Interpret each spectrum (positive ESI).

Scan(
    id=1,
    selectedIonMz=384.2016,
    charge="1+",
    peakList=[(187.111,34,"C13H15O+"),(229.122,54),(243.138,44,"C16H19O2+"),(247.133,38,"C15H19O3+"),(261.149,35,"C16H21O3+"),(271.134,41,"C17H19O3+"),(275.129,40,"C16H19O4+"),(289.144,73,"C17H21O4+"),(303.159,36),(307.154,59,"C17H23O5+"),(317.139,48,"C18H21O5+"),(321.170,68,"C18H25O5+"),(331.191,36),(335.149,94,"C18H23O6+"),(349.165,100,"C19H25O6+"),(349.202,47),(367.137,45),(367.175,91)]
)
Ion C19H30NO7+, likely [M+NH4]+ of C19H26O7; structure open. (p = 0.95). Elutes at 8.0 min.

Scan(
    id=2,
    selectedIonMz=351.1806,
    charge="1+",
    peakList=[(133.101,51,"C10H13+"),(157.102,51,"C12H13+"),(159.117,49,"C12H15+"),(185.133,56,"C14H17+"),(227.143,62,"C16H19O+"),(231.138,52),(245.117,56),(245.154,74,"C16H21O2+"),(255.138,51),(259.133,67,"C16H19O3+"),(273.149,100,"C17H21O3+"),(287.165,73,"C18H23O3+"),(301.143,59),(305.176,53,"C18H25O4+"),(315.159,55,"C19H23O4+"),(319.155,61,"C18H23O5+"),(333.170,84,"C19H25O5+"),(351.182,82,"C19H27O6+ (precursor)")]
)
Ion formula C19H27O6+; adduct and structure open. (p = 1.00). Elutes at 8.0 min.

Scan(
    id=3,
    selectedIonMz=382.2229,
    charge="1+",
    peakList=[(125.060,6,"C7H9O2+"),(139.075,8,"C8H11O2+"),(147.117,9,"C11H15+"),(195.138,9,"C12H19O2+"),(217.123,9,"C14H17O2+"),(245.117,8),(255.174,7),(273.185,21),(283.169,9),(291.195,21),(301.180,27),(319.154,6,"C18H23O5+"),(319.191,20,"C19H27O4+"),(329.174,8),(347.150,6),(347.186,100,"C20H27O5+"),(365.159,7),(365.197,54,"C20H29O6+")]
)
Ion C20H32NO6+, likely [M+NH4]+ of C20H28O6; structure open. (p = 1.00). Elutes at 8.0 min.

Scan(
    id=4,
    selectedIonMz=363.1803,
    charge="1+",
    peakList=[(157.101,49,"C12H13+"),(173.096,41,"C12H13O+"),(197.133,37,"C15H17+"),(215.107,36,"C14H15O2+"),(225.127,43,"C16H17O+"),(229.122,45,"C15H17O2+"),(243.102,44,"C15H15O3+"),(243.138,47,"C16H19O2+"),(257.153,50),(267.138,36,"C18H19O2+"),(271.134,43,"C17H19O3+"),(285.149,66,"C18H21O3+"),(299.165,40,"C19H23O3+"),(303.160,50,"C18H23O4+"),(317.175,47,"C19H25O4+"),(331.155,45,"C19H23O5+"),(345.170,79,"C20H25O5+"),(363.180,100,"C20H27O6+ (precursor)")]
)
Ion formula C20H27O6+; adduct and structure open. (p = 1.00). Elutes at 8.1 min.

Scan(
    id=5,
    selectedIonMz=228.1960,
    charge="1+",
    peakList=[(81.071,42,"C6H9+"),(83.086,33,"C6H11+"),(93.071,11,"C7H9+"),(95.086,100,"C7H11+"),(97.065,8,"C6H9O+"),(97.102,26,"C7H13+"),(109.102,61,"C8H13+"),(111.081,10,"C7H11O+"),(119.086,18,"C9H11+"),(123.117,9,"C9H15+"),(133.101,24,"C10H13+"),(137.096,9),(147.117,13,"C11H15+"),(151.148,11,"C11H19+"),(175.148,67,"C13H19+"),(193.159,24,"C13H21O+"),(211.169,8,"C13H23O2+"),(228.196,12,"C13H26NO2+ (precursor)")]
)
Ion formula C13H26NO2+; adduct and structure open. (p = 1.00). Elutes at 8.2 min.

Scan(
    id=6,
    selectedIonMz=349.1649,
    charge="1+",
    peakList=[(119.086,43,"C9H11+"),(157.102,41,"C12H13+"),(159.117,41,"C12H15+"),(171.117,50,"C13H15+"),(187.112,38,"C13H15O+"),(197.133,44,"C15H17+"),(215.107,42,"C14H15O2+"),(225.128,42,"C16H17O+"),(229.122,49),(243.138,72,"C16H19O2+"),(271.134,72,"C17H19O3+"),(289.144,55,"C17H21O4+"),(303.159,46,"C18H23O4+"),(313.181,44),(317.139,41,"C18H21O5+"),(331.154,61,"C19H23O5+"),(331.192,58),(349.164,100,"C19H25O6+ (precursor)")]
)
Ion formula C19H25O6+; adduct and structure open. (p = 1.00). Elutes at 8.2 min.

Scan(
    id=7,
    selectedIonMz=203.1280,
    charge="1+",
    peakList=[(83.086,100,"C6H11+"),(93.070,6,"C7H9+"),(111.081,76,"C7H11O+"),(121.065,5,"C8H9O+"),(129.091,7,"C7H13O2+"),(139.076,43,"C8H11O2+"),(143.107,15,"C8H15O2+"),(157.086,38,"C8H13O3+"),(171.102,7,"C9H15O3+"),(189.112,64,"C9H17O4+")]
)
Ion C10H19O4+, likely [M+H]+ of C10H18O4; structure open. Likely class: Fatty Acyls. (p = 0.99). Elutes at 8.2 min.
Chance of each structure for C10H18O4 [M+H]+: 8-ethoxy-8-oxooctanoic acid, CCOC(=O)CCCCCCC(=O)O (0.18); Dimethyl suberate, COC(=O)CCCCCCC(=O)OC (0.13); Sebacic acid, O=C(O)CCCCCCCCC(=O)O (0.09); COC(=O)CCCCCCCC(=O)O (0.08); other (0.52)

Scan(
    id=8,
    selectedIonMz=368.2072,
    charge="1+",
    peakList=[(227.143,26),(245.117,26),(245.154,35,"C16H21O2+"),(255.137,25),(259.169,28),(273.149,52,"C17H21O3+"),(287.165,49,"C18H23O3+"),(291.124,47,"C16H19O5+"),(291.160,41,"C17H23O4+"),(301.144,38,"C18H21O4+"),(305.176,57,"C18H25O4+"),(315.160,38,"C19H23O4+"),(319.118,29),(319.155,54,"C18H23O5+"),(333.170,95,"C19H25O5+"),(333.207,25),(351.143,31),(351.181,100,"C19H27O6+")]
)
Ion C19H30NO6+, likely [M+NH4]+ of C19H26O6; structure open. (p = 0.98). Elutes at 8.2 min.

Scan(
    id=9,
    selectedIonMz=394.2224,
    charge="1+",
    peakList=[(243.138,19,"C16H19O2+"),(271.170,27,"C18H23O2+"),(285.149,21,"C18H21O3+"),(299.128,30,"C18H19O4+"),(299.164,39,"C19H23O3+"),(313.180,36,"C20H25O3+"),(317.139,35,"C18H21O5+"),(317.175,35,"C19H25O4+"),(327.160,23,"C20H23O4+"),(331.154,28),(331.191,51,"C20H27O4+"),(341.175,35,"C21H25O4+"),(345.133,23),(345.170,29,"C20H25O5+"),(359.147,27),(359.186,100,"C21H27O5+"),(377.158,40),(377.197,84,"C21H29O6+")]
)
Ion C21H32NO6+, likely [M+NH4]+ of C21H28O6; structure open. (p = 0.97). Elutes at 8.3 min.

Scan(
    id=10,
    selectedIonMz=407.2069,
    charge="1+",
    peakList=[(119.086,63,"C9H11+"),(133.102,68,"C10H13+"),(145.102,71,"C11H13+"),(157.101,70,"C12H13+"),(213.128,67,"C15H17O+"),(227.107,69,"C15H15O2+"),(241.122,83,"C16H17O2+"),(255.140,79,"C17H19O2+"),(269.118,63),(287.128,62,"C17H19O4+"),(297.149,71,"C19H21O3+"),(329.138,67),(329.175,100,"C20H25O4+"),(343.154,61,"C20H23O5+"),(357.170,71,"C21H25O5+"),(375.139,73),(375.186,63),(407.208,96,"C22H31O7+ (precursor)")]
)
Ion C22H31O7+, likely [M+H]+ of C22H30O7; structure open. (p = 0.91). Elutes at 8.3 min.

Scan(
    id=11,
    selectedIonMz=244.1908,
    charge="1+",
    peakList=[(81.071,8,"C6H9+"),(83.086,8,"C6H11+"),(93.070,7,"C7H9+"),(97.065,4,"C6H9O+"),(107.086,6,"C8H11+"),(121.102,5,"C9H13+"),(149.133,29,"C11H17+"),(159.117,6,"C12H15+"),(166.159,22,"C11H20N+"),(167.143,14,"C11H19O+"),(177.128,4,"C12H17O+"),(184.170,5,"C11H22NO+"),(194.154,10,"C12H20NO+"),(212.165,100,"C12H22NO2+")]
)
Ion C13H26NO3+, likely [M+H]+ of C13H25NO3; structure open. (p = 1.00). Elutes at 8.3 min.

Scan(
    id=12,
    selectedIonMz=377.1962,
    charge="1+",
    peakList=[(171.117,48,"C13H15+"),(211.112,48,"C15H15O+"),(238.217,52),(257.118,55,"C16H17O3+"),(271.134,48,"C17H19O3+"),(281.154,51,"C19H21O2+"),(285.113,51),(285.149,51,"C18H21O3+"),(299.129,62,"C18H19O4+"),(299.165,87,"C19H23O3+"),(313.181,57,"C20H25O3+"),(317.139,57,"C18H21O5+"),(317.176,48,"C19H25O4+"),(327.160,50,"C20H23O4+"),(341.175,49,"C21H25O4+"),(345.135,53),(359.186,86,"C21H27O5+"),(377.197,100,"C21H29O6+ (precursor)")]
)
Ion formula C21H29O6+; adduct and structure open. (p = 1.00). Elutes at 8.4 min.

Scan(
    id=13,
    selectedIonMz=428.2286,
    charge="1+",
    peakList=[(227.107,34,"C15H15O2+"),(241.122,36),(255.138,69),(273.149,47),(283.133,71,"C18H19O3+"),(287.164,36,"C18H23O3+"),(301.144,59,"C18H21O4+"),(315.159,88,"C19H23O4+"),(319.155,38,"C18H23O5+"),(329.139,53,"C19H21O5+"),(333.170,64,"C19H25O5+"),(343.155,40,"C20H23O5+"),(347.149,34),(361.165,92,"C20H25O6+"),(379.136,41),(379.176,96,"C20H27O7+"),(393.194,100,"C21H29O7+"),(411.211,35)]
)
Ion C21H34NO8+, likely [M+NH4]+ of C21H30O8; structure open. (p = 0.96). Elutes at 8.4 min.

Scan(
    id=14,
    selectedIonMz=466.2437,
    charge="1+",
    peakList=[(135.081,38,"C9H11O+"),(171.117,31,"C13H15+"),(297.149,41),(311.165,29),(325.180,36,"C21H25O3+"),(339.160,43,"C21H23O4+"),(353.175,36,"C22H25O4+"),(371.144,29),(371.188,56,"C22H27O5+"),(389.200,30),(399.182,61,"C23H27O6+"),(403.219,35),(413.192,35),(417.152,40),(417.201,51),(431.207,100,"C24H31O7+"),(449.177,42),(449.231,40)]
)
Ion C24H36NO8+, likely [M+NH4]+ of C24H32O8; structure open. (p = 0.91). Elutes at 8.4 min.

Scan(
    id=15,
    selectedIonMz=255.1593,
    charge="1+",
    peakList=[(95.086,7,"C7H11+"),(107.086,4,"C8H11+"),(109.102,20,"C8H13+"),(125.096,6,"C8H13O+"),(135.081,6,"C9H11O+"),(137.096,6,"C9H13O+"),(139.075,15,"C8H11O2+"),(149.133,12,"C11H17+"),(151.148,11,"C11H19+"),(167.143,10,"C11H19O+"),(191.143,5,"C13H19O+"),(195.138,100,"C12H19O2+"),(255.160,9,"C14H23O4+ (precursor)")]
)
Ion formula C14H23O4+; adduct and structure open. (p = 0.99). Elutes at 8.4 min.

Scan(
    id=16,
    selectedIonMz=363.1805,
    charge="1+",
    peakList=[(171.117,28,"C13H15+"),(183.117,31,"C14H15+"),(187.112,31,"C13H15O+"),(225.128,46,"C16H17O+"),(239.143,29),(243.102,29,"C15H15O3+"),(243.139,41,"C16H19O2+"),(257.154,40,"C17H21O2+"),(267.139,35,"C18H19O2+"),(271.134,37,"C17H19O3+"),(285.149,63,"C18H21O3+"),(299.165,32,"C19H23O3+"),(303.160,39,"C18H23O4+"),(313.144,42,"C19H21O4+"),(317.175,37,"C19H25O4+"),(331.155,50,"C19H23O5+"),(345.170,53,"C20H25O5+"),(363.180,100,"C20H27O6+ (precursor)")]
)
Ion formula C20H27O6+; adduct and structure open. (p = 1.00). Elutes at 8.4 min.

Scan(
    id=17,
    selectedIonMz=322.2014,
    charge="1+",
    peakList=[(83.049,4,"C5H7O+"),(119.086,8,"C9H11+"),(173.096,4,"C12H13O+"),(187.112,8,"C13H15O+"),(189.127,4,"C13H17O+"),(227.143,7,"C16H19O+"),(241.159,7,"C17H21O+"),(259.169,5),(269.154,6,"C18H21O2+"),(287.164,100,"C18H23O3+"),(305.175,29),(322.203,12,"C18H28NO4+ (precursor)")]
)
Ion C18H28NO4+, likely [M+NH4]+ of C18H24O4; structure open. (p = 0.99). Elutes at 8.5 min.
Chance of each structure for C18H24O4 [M+NH4]+: CC1=CC(=O)C(C)(CCC(=O)O)C2C3CC4CC12CC4(C)O3 (0.14); CC(C=CC1(O)C(C)=C(C2CC2)C(=O)CC1(C)C)=CC(=O)O (0.13); C=CCC1=C(C)C(O)(C=CC(C)=CC(=O)O)C(C)(C)CC1=O (0.06); CC12CCC34CC3(CC(=O)O)C(=O)CCC4C1(C)CCC2=O (0.06); other (0.61)

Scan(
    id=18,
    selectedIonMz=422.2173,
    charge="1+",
    peakList=[(267.138,35),(281.118,29),(281.151,29),(285.149,35,"C18H21O3+"),(299.165,29,"C19H23O3+"),(309.148,36),(313.144,39,"C19H21O4+"),(327.159,61,"C20H23O4+"),(331.155,31,"C19H23O5+"),(341.175,34),(345.170,48,"C20H25O5+"),(355.154,42),(359.186,58,"C21H27O5+"),(369.208,37),(373.165,60,"C21H25O6+"),(387.180,100,"C22H27O6+"),(387.226,44),(405.190,94)]
)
Ion C22H32NO7+, likely [M+NH4]+ of C22H28O7; structure open. (p = 0.97). Elutes at 8.5 min.

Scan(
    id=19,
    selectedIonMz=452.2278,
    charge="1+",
    peakList=[(255.138,19),(269.154,22,"C18H21O2+"),(279.138,18),(297.149,30),(311.165,23,"C20H23O3+"),(315.159,17,"C19H23O4+"),(329.175,26,"C20H25O4+"),(339.159,21,"C21H23O4+"),(343.154,21,"C20H23O5+"),(347.186,52,"C20H27O5+"),(357.170,39,"C21H25O5+"),(371.186,20,"C22H27O5+"),(375.183,29,"C21H27O6+"),(385.165,30),(389.197,100,"C22H29O6+"),(403.177,47,"C22H27O7+"),(417.187,43),(435.203,42,"C23H31O8+")]
)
Ion C23H34NO8+, likely [M+NH4]+ of C23H30O8; structure open. (p = 0.94). Elutes at 8.5 min.

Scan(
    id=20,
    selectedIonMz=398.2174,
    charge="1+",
    peakList=[(243.138,57),(257.154,38,"C17H21O2+"),(271.133,42,"C17H19O3+"),(285.149,56,"C18H21O3+"),(289.107,38),(289.144,53,"C17H21O4+"),(303.160,77,"C18H23O4+"),(307.154,42,"C17H23O5+"),(317.175,37,"C19H25O4+"),(321.133,39,"C17H21O6+"),(321.171,59,"C18H25O5+"),(331.154,71),(335.186,61,"C19H27O5+"),(349.128,52),(349.165,100,"C19H25O6+"),(363.180,96,"C20H27O6+"),(381.148,40),(381.193,79,"C20H29O7+")]
)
Ion C20H32NO7+, likely [M+NH4]+ of C20H28O7; structure open. (p = 0.98). Elutes at 8.5 min.

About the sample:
Source given for the study: environmental samples
MS platform: Q Exactive
Preparation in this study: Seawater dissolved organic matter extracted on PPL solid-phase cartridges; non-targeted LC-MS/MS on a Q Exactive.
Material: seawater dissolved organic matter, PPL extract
Extract: PPL solid-phase extraction
Setting: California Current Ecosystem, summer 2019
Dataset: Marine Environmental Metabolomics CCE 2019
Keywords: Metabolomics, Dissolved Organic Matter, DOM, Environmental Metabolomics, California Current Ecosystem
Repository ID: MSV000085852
